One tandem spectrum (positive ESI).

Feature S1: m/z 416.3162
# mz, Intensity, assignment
81.0706, 5, C6H9+
93.0705, 5, C7H9+
95.0499, 6, C6H7O+
95.0862, 5, C7H11+
107.0861, 4, C8H11+
109.0653, 7, C7H9O+
119.0859, 6, C9H11+
121.0652, 4, C8H9O+
121.1016, 4, C9H13+
135.0806, 4, C9H11O+
145.1014, 5, 
149.0969, 5, C10H13O+
157.1015, 5, C12H13+
163.1121, 4, C11H15O+
175.1123, 5, C12H15O+
181.1223, 8, C11H17O2+
229.1823, 9, 
345.1705, 5, 
356.2954, 13, C24H38NO+ (C2H4O2 lost)
363.1802, 5, 
381.1917, 6, 
416.3171, 100, precursor
Call: The ion is C26H42NO3+. Elutes at 7.6 min.

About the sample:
Source given for the study: environmental samples
Acquired on: Q Exactive
Preparation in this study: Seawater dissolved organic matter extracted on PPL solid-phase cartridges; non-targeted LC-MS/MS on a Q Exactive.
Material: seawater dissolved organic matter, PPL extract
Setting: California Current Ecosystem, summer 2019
Extract: PPL solid-phase extraction
Project: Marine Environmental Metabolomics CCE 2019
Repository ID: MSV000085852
